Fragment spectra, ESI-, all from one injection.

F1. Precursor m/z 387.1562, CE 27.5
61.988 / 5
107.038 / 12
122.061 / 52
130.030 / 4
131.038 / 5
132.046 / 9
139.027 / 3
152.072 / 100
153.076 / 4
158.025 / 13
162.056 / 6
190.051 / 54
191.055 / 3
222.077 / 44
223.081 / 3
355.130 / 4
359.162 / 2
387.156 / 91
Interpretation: Likely formula C20H24N2O6 ([M-H]-, ion C20H23N2O6-).
Peak formulas, by exact mass: 107.038 = C6H5NO-•; 122.061 = C7H8NO-; 132.046 = C8H6NO-; 152.072 = C8H10NO2-; 162.056 = C9H8NO2-; 190.051 = C10H8NO3-; 222.077 = C11H12NO4-; 355.130 = C19H19N2O5-; 387.156 = precursor

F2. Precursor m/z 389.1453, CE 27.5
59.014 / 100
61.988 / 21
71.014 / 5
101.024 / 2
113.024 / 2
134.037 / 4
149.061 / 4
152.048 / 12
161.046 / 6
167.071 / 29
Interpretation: Ion formula C17H25O10-; adduct and structure open. Class: Organooxygen compounds.
Peak formulas, by exact mass: 59.014 = C2H3O2-; 71.014 = C3H3O2-; 149.061 = C9H9O2-; 152.048 = C8H8O3-•; 161.046 = C6H9O5-; 167.071 = C9H11O3-

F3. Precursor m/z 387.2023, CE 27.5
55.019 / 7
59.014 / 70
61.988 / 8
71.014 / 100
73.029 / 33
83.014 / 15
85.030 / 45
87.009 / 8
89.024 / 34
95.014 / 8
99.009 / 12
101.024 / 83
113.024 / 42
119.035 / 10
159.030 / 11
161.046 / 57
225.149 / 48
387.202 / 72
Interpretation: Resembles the [M-H]- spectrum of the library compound (CC(O)C=CC1C(C)C(OC2OC(CO)C(O)C(O)C2O)C(O)CC1(C)C, m/z 389.2181); the precursor differs by -H2. (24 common, 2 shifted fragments) That gives C19H32O8 ([M-H]-). The scaffold is a hypothesis.
Peak formulas, by exact mass: 55.019 = C3H3O-; 59.014 = C2H3O2-; 71.014 = C3H3O2-; 73.029 = C3H5O2-; 83.014 = C4H3O2-; 85.030 = C4H5O2-; 87.009 = C3H3O3-; 89.024 = C3H5O3-; 95.014 = C5H3O2-; 99.009 = C4H3O3-; 101.024 = C4H5O3-; 113.024 = C5H5O3-; 119.035 = C4H7O4-; 159.030 = C6H7O5-; 161.046 = C6H9O5-; 225.149 = C13H21O3-; 387.202 = precursor

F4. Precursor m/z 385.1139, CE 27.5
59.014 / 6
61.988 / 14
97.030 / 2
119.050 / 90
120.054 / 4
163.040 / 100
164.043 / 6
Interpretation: Ion formula C17H21O10-; adduct and structure open. Class: Organooxygen compounds.
Peak formulas, by exact mass: 59.014 = C2H3O2-; 119.050 = C8H7O-; 163.040 = C9H7O3-

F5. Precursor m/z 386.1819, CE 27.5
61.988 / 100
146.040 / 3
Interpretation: Ion formula C18H28NO8-; adduct and structure open.

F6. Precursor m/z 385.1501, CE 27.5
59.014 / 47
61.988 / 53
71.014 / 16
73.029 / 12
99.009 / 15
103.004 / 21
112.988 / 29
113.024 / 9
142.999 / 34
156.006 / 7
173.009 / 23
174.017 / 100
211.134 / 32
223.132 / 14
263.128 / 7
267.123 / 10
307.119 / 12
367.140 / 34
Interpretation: Ion formula C18H25O9-; adduct and structure open.
Peak formulas, by exact mass: 59.014 = C2H3O2-; 71.014 = C3H3O2-; 73.029 = C3H5O2-; 99.009 = C4H3O3-; 103.004 = C3H3O4-; 112.988 = C4HO4-; 113.024 = C5H5O3-; 142.999 = C5H3O5-; 173.009 = C6H5O6-; 174.017 = C6H6O6-•; 307.119 = C16H19O6-

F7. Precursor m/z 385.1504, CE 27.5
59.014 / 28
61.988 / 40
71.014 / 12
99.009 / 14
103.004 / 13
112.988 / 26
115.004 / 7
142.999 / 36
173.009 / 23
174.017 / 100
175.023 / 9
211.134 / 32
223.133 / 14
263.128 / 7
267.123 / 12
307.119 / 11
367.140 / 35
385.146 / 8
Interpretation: Ion formula C18H25O9-; adduct and structure open.
Peak formulas, by exact mass: 59.014 = C2H3O2-; 71.014 = C3H3O2-; 99.009 = C4H3O3-; 103.004 = C3H3O4-; 112.988 = C4HO4-; 115.004 = C4H3O4-; 142.999 = C5H3O5-; 173.009 = C6H5O6-; 174.017 = C6H6O6-•; 211.134 = C12H19O3-; 307.119 = C16H19O6-

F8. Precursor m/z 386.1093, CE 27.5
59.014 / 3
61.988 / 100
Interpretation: Precursor ion composition C16H20NO10-; no structure assigned.

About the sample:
Organism listed for the study: Sedum alfredii
Instrument: Q Exactive
Study: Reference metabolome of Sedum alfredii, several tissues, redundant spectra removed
